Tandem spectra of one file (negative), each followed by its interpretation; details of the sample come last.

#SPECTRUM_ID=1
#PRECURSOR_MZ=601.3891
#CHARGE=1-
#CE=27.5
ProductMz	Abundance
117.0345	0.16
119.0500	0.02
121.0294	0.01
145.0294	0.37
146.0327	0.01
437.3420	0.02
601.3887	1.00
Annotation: Likely formula C39H54O5 ([M-H]-, ion C39H53O5-). Class: Prenol lipids.
Candidates for C39H54O5 [M-H]-, with the chance of each: C=C(C)C1CCC2(C(=O)O)CCC3(C)C(CCC4C5(C)CCC(OC(=O)C=Cc6ccc(O)cc6)C(C)(C)C5CCC43C)C12, p=5% | CC1(C)CCC2(C(=O)O)CC=C3C(C)(CCC4C3(C)CCC3C(C)(C)C(OC(=O)C=Cc5ccc(O)cc5)CCC43C)C2C1, p=4% | 3-(p-coumaroyl)ursolic acid, CC1CCC2(C(=O)O)CCC3(C)C(=CCC4C5(C)CCC(OC(=O)C=Cc6ccc(O)cc6)C(C)(C)C5CCC43C)C2C1C, p=3% | other, p=88%

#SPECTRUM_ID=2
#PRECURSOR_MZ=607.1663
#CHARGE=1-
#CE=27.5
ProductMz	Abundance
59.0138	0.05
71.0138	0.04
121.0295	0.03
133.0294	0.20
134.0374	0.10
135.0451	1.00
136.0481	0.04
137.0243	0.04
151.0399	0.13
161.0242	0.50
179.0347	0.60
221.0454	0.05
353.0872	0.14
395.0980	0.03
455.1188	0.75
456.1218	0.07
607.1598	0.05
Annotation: Likely formula C28H32O15 ([M-H]-, ion C28H31O15-).

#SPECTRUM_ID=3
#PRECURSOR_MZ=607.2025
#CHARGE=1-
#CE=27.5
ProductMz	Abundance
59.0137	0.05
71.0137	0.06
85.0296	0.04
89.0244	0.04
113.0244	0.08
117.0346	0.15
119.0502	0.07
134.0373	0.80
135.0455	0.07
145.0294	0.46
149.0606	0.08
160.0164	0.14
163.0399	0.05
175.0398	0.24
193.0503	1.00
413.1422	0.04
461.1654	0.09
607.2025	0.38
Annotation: Likely formula C29H36O14 ([M-H]-, ion C29H35O14-).

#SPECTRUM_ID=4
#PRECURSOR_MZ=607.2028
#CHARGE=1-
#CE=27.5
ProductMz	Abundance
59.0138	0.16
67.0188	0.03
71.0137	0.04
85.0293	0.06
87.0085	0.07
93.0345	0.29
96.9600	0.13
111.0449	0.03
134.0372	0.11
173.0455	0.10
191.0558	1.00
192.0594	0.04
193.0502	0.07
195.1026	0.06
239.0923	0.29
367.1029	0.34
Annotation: Ion formula C29H35O14-; adduct and structure open.

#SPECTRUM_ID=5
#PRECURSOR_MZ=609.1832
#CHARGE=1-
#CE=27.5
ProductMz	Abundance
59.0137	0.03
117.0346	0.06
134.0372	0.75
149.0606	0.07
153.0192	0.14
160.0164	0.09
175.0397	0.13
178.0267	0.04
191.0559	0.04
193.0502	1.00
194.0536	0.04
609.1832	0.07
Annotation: Likely formula C28H34O15 ([M-H]-, ion C28H33O15-).

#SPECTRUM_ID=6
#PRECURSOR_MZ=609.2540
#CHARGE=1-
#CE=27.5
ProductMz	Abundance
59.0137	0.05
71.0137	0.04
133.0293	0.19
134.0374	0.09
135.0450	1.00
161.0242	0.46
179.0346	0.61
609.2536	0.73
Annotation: Likely formula C30H42O13 ([M-H]-, ion C30H41O13-). Class: Cinnamic acids and derivatives.

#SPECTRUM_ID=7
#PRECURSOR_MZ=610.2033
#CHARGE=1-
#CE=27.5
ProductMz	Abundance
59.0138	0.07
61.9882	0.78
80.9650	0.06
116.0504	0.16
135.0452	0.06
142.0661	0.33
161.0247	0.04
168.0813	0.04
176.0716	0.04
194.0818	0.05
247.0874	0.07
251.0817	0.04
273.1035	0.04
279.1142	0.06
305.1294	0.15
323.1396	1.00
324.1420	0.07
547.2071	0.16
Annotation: Level 4: C29H27F3N7O5-.

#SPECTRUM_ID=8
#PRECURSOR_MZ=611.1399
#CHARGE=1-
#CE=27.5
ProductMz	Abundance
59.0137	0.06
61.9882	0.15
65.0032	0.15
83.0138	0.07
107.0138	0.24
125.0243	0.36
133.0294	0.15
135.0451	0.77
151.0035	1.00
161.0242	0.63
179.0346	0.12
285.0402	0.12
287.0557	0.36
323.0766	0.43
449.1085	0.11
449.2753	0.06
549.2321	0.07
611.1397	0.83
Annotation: Ion formula C30H27O14-; adduct and structure open.

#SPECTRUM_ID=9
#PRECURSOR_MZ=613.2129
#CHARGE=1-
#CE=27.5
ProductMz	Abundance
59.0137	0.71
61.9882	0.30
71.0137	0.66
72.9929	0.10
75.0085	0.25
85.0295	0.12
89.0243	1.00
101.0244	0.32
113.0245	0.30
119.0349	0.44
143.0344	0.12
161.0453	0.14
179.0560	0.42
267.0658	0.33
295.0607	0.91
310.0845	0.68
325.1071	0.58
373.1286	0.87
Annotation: Ion formula C28H37O15-; adduct and structure open.

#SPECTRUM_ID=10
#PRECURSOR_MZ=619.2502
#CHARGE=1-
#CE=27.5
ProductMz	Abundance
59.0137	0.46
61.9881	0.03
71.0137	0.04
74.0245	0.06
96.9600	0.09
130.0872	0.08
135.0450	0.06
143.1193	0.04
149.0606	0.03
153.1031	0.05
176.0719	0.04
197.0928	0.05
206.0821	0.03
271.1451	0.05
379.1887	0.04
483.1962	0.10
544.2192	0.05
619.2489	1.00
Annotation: C32H36FN6O4S- fits the precursor and fragments; [M-H]- of C32H37FN6O4S. Structure not assigned.

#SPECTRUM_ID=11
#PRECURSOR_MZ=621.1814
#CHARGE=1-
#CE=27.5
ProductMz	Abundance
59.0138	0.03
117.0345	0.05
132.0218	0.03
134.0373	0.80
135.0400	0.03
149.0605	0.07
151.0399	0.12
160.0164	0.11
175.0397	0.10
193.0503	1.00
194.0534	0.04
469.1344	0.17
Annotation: Likely formula C29H34O15 ([M-H]-, ion C29H33O15-).

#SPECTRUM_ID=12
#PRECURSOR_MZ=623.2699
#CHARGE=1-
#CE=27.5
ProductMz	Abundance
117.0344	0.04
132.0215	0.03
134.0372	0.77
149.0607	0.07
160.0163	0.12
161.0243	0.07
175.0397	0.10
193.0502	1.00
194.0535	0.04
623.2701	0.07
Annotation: Likely formula C31H44O13 ([M-H]-, ion C31H43O13-).

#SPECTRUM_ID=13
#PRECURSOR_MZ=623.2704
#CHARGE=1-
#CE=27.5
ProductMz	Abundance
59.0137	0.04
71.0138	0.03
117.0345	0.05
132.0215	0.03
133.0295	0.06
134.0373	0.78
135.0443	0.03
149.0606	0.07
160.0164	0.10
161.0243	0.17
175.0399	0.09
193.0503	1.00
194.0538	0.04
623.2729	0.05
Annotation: Likely formula C31H44O13 ([M-H]-, ion C31H43O13-).

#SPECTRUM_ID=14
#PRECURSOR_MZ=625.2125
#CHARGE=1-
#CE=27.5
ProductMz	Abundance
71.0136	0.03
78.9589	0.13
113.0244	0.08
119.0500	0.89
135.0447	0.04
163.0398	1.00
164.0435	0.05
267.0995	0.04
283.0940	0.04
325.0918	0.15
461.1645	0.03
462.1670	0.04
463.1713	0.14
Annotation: Ion formula C29H37O15-; adduct and structure open.

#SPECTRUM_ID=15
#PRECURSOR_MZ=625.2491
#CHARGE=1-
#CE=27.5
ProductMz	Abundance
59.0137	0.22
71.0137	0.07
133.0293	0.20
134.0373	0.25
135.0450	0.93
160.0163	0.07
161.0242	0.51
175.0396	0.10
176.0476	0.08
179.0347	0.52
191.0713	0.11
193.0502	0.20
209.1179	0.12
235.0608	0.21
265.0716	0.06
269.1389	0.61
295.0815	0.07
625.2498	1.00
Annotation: Likely formula C30H42O14 ([M-H]-, ion C30H41O14-).

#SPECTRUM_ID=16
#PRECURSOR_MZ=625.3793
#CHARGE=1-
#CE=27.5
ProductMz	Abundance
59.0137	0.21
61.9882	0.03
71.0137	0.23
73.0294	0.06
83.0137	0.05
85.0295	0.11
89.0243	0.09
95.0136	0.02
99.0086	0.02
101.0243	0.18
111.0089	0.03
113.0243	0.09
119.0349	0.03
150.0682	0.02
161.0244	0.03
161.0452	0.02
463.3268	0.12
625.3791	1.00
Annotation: Ion formula C30H57O13-; adduct and structure open.

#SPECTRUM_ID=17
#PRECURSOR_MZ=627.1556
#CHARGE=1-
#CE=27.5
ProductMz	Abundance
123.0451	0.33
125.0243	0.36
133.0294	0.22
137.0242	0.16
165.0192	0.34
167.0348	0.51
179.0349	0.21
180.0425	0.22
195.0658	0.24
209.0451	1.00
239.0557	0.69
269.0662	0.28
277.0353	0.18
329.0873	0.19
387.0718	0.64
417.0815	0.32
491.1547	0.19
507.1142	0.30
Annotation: Likely formula C27H32O17 ([M-H]-, ion C27H31O17-).

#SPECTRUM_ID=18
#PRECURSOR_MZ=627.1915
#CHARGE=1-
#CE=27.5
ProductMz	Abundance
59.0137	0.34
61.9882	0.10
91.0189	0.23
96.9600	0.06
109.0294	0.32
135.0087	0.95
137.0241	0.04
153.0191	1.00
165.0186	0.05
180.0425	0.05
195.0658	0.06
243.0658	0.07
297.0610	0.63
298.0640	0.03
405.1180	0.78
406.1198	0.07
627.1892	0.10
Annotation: Ion formula C28H35O16-; adduct and structure open.

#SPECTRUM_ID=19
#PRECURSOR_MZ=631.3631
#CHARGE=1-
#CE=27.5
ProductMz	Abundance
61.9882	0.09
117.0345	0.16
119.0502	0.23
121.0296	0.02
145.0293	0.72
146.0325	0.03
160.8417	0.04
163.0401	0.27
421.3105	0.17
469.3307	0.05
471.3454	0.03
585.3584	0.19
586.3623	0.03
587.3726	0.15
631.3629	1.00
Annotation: Ion formula C39H51O7-; adduct and structure open.

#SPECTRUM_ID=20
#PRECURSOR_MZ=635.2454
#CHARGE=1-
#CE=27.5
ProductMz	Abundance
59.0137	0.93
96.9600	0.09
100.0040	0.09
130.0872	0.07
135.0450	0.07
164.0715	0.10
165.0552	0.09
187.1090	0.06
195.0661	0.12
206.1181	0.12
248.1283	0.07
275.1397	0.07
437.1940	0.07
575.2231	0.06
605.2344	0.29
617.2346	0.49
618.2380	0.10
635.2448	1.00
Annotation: Formula C29H35F3N6O7 ([M-H]-), rings plus double bonds: 14. No structure assigned.

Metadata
Source given for the study: Osmanthus fragrans
Instrument: Q Exactive
Dataset: Reference metabolome of Osmanthus fragrans, several tissues, redundant spectra removed
